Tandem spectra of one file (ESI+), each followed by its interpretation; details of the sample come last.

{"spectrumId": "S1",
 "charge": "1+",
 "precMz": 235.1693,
 "ions": [[175.1496, 100, "C13H19+ (loss of C2H4O2)"], [105.0688, 70, "C8H9+ (loss of C7H14O2)"], [133.1016, 64, "C10H13+ (loss of C5H10O2)"], [91.0567, 61], [119.0857, 54, "C9H11+ (loss of C6H12O2)"], [79.0546, 39, "C6H7+ (loss of C9H16O2)"], [81.0643, 39], [157.0989, 38], [107.0830, 33], [141.0703, 30], [106.0763, 28], [159.1193, 26], [155.0867, 24, "C12H11+ (loss of C3H12O2)"], [161.0955, 24, "C11H13O+ (loss of C4H10O)"], [109.0637, 23, "C7H9O+ (loss of C8H14O)"], [145.1018, 22, "C11H13+ (loss of C4H10O2)"], [144.0900, 20], [117.0701, 17, "C9H9+ (loss of C6H14O2)"], [135.0810, 17, "C9H11O+ (loss of C6H12O)"], [193.1608, 17, "C13H21O+ (loss of C2H2O)"], [205.1582, 16, "C14H21O+ (loss of CH2O)"], [143.0837, 15], [149.1301, 15], [142.0784, 13], [199.1519, 13], [128.0615, 13], [116.0603, 13], [156.0922, 13], [147.1173, 13, "C11H15+ (loss of C4H8O2)"], [217.1356, 12], [132.0927, 12], [138.1219, 11], [135.1273, 11], [134.1084, 10], [217.1649, 10], [107.0509, 9, "C7H7O+ (loss of C8H16O)"]]}
Interpretation: The ion is C15H23O2+. Estimated probability 1.00. Observed at 2.7 min.

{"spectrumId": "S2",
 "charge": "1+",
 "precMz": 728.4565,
 "ions": [[113.0970, 100, "C7H13O+"], [651.4138, 86, "C36H59O10+ (loss of C2H7NO2)"], [471.3490, 71, "C30H47O4+"], [633.4062, 62], [453.3397, 54, "C23H49O8+"], [489.3578, 50, "C30H49O5+"], [167.1081, 37, "C10H15O2+"], [139.1133, 29, "C9H15O+"], [435.3310, 25, "C23H47O7+"], [95.0855, 24, "C7H11+"], [141.0923, 22, "C8H13O2+"], [652.4174, 20], [289.2175, 19, "C19H29O2+"], [159.1149, 17], [201.1277, 17, "C14H17O+"], [490.3587, 16], [147.1192, 15], [123.1172, 15, "C9H15+"], [271.2067, 15, "C19H27O+"], [185.1243, 14], [653.4229, 13, "C36H61O10+ (loss of C2H5NO2)"], [472.3429, 13, "C29H46NO4+"], [297.2228, 13, "C21H29O+"], [253.1965, 12, "C19H25+"], [123.0813, 12, "C8H11O+"], [109.1021, 11, "C8H13+"], [121.1023, 11, "C9H13+"], [313.2527, 10, "C22H33O+"], [634.4096, 10], [203.1449, 10, "C14H19O+"], [149.0996, 9], [173.1337, 9, "C13H17+"], [171.1168, 9, "C13H15+"], [161.1352, 9], [454.3457, 9], [125.0961, 8, "C8H13O+"]]}
Interpretation: The ion is C38H66NO12+. Estimated probability 0.99. Observed at 2.9 min.

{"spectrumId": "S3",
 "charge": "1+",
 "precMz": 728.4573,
 "ions": [[113.0953, 100, "C7H13O+"], [651.4149, 64, "C36H59O10+ (loss of C2H7NO2)"], [471.3478, 49, "C30H47O4+"], [633.4029, 43, "C36H57O9+ (loss of C2H9NO3)"], [489.3586, 37, "C30H49O5+"], [453.3377, 30, "C23H49O8+"], [123.1171, 25, "C9H15+"], [652.4156, 23], [271.2015, 21], [185.1203, 21], [435.3274, 20, "C23H47O7+"], [139.1124, 18, "C9H15O+"], [141.0925, 15, "C8H13O2+"], [167.1081, 14, "C10H15O2+"], [121.1012, 14, "C9H13+"], [135.1215, 13], [93.0748, 13], [143.0900, 13], [490.3654, 12], [225.1656, 12, "C17H21+"], [311.2381, 12, "C22H31O+"], [145.0975, 11], [472.3541, 11], [95.0830, 11], [105.0704, 10, "C8H9+"], [263.1388, 10], [85.0259, 10], [133.1013, 10, "C10H13+"], [97.1019, 9, "C7H13+"], [213.1695, 9], [97.0663, 9, "C6H9O+"], [189.1656, 9, "C14H21+"], [634.4275, 9, "C36H60NO8+ (loss of C2H6O4)"], [471.3021, 8], [243.2061, 8], [227.1853, 8]]}
Interpretation: The ion is C38H66NO12+. Estimated probability 0.99. Observed at 2.9 min.

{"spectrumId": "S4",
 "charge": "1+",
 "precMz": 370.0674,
 "ions": [[353.0441, 100, "C16H14ClO7+ (loss of NH3)"], [335.0336, 56, "C16H12ClO6+ (loss of H2O + NH3)"], [338.0187, 45], [317.0679, 25], [309.0157, 21, "C14H10ClO6+ (loss of C2H7NO)"], [274.0470, 15, "C11H13ClNO5+ (loss of C5H4O2)"], [199.0454, 15], [292.0181, 14], [303.0511, 14], [302.0433, 14, "C12H13ClNO6+ (loss of C4H4O)"], [309.0546, 13, "C15H14ClO5+ (loss of CH3NO2)"], [219.0234, 11, "C12H8ClO2+ (loss of C4H9NO5)"], [205.0818, 11], [248.9998, 10], [277.0270, 10, "C14H10ClO4+ (loss of C2H7NO3)"], [294.0304, 10], [273.0394, 10, "C14H9O6+ (loss of C2H8ClNO)"], [260.0634, 9], [289.0720, 9, "C15H13O6+ (loss of CH4ClNO)"], [198.0292, 9], [301.0379, 9], [236.0287, 9, "C15H7ClN+ (loss of CH10O7)"], [254.0317, 8, "C10H8NO7+ (loss of C6H9Cl)"], [264.0214, 8], [354.0504, 7], [212.0459, 7, "C10H11ClNO2+ (loss of C6H6O5)"], [201.0641, 7], [229.0464, 7], [242.7323, 7], [158.0393, 7], [265.0297, 7], [275.0085, 7, "C14H8ClO4+ (loss of C2H9NO3)"], [352.8854, 7], [249.0386, 7, "C12H9O6+ (loss of C4H8ClNO)"], [228.0563, 6, "C14H11ClN+ (loss of C2H6O7)"], [217.1141, 6]]}
Interpretation: The ion is C16H17ClNO7+. Estimated probability 0.94. Observed at 3.1 min.

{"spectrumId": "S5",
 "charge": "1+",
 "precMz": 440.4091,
 "ions": [[440.4115, 100, "precursor"], [340.3224, 55, "C21H42NO2+ (loss of C6H12O)"], [283.2630, 45, "C18H35O2+ (loss of C9H19NO)"], [102.0907, 17, "C5H12NO+"], [341.3250, 14], [300.2912, 11, "C18H38NO2+ (loss of C9H16O)"], [85.0644, 6, "C5H9O+"], [284.2669, 5], [84.0807, 3, "C5H10N+"], [384.3424, 3], [103.0958, 3], [83.0836, 2], [341.3649, 2], [95.0859, 2], [293.0193, 2], [437.9596, 2], [340.2160, 2], [128.1053, 1], [140.1497, 1], [81.0707, 1], [339.1855, 1], [285.2642, 1], [86.0655, 1], [85.1001, 1]]}
Interpretation: Ion C27H54NO3+, likely [M+H]+ of C27H53NO3; structure open. Estimated probability 0.94. Observed at 4.1 min.
Ranked candidates for C27H53NO3 [M+H]+: CCCCCCCCCCCCCCCC(=O)OCCN1C(C)(C)CC(O)CC1(C)C (in silico): 0.20; something else: 0.80

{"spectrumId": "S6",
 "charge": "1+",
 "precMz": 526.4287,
 "ions": [[327.2041, 100, "C14H31O8+ (loss of C13H29N)"], [133.0863, 54], [89.0602, 30], [177.1137, 16], [526.4339, 13, "precursor"], [328.2034, 12], [283.1689, 6], [327.1695, 6], [134.0869, 5], [239.1483, 5, "C10H23O6+"], [151.0968, 4, "C6H15O4+"], [447.2727, 3], [509.4079, 3], [135.1074, 3], [240.1571, 3], [510.3890, 3], [329.1949, 3], [221.1378, 2], [87.0453, 2], [510.4390, 2], [245.0260, 2]]}
Interpretation: Ion C27H60NO8+, likely [M+NH4]+ of C27H56O8; structure open. Estimated probability 0.95. Observed at 4.4 min.
Ranked candidates for C27H56O8 [M+NH4]+: CCCCCCCCCCCCCOCCOCCOCCOCCOCCOCCOCCO: 0.19; CCCCCCCCCCCC(C)OCCOCCOCCOCCOCCOCCOCCO (in silico): 0.10; something else: 0.71

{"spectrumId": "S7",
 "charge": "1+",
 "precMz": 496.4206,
 "ions": [[283.1777, 100, "C12H27O7+"], [133.0859, 33], [89.0627, 31], [177.1148, 22], [151.0986, 6], [284.1846, 6], [496.4273, 4], [135.0999, 4, "C6H15O3+"], [479.4021, 4], [89.0396, 3], [239.1491, 3], [107.0721, 3], [212.1046, 3], [97.8820, 3], [287.2548, 2], [149.1242, 2], [195.1263, 2], [379.1486, 2]]}
Interpretation: The ion is C26H58NO7+. Estimated probability 0.92. Observed at 4.6 min.

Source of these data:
Acquired on: Maxis II HD Bruker q-TOF
Preparation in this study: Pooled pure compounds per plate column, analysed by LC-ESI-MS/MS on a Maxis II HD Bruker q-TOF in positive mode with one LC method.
Run details: run type: standard; material: 4,9-dimethoxyfuro[3,2-g]chromen-7-one
Title: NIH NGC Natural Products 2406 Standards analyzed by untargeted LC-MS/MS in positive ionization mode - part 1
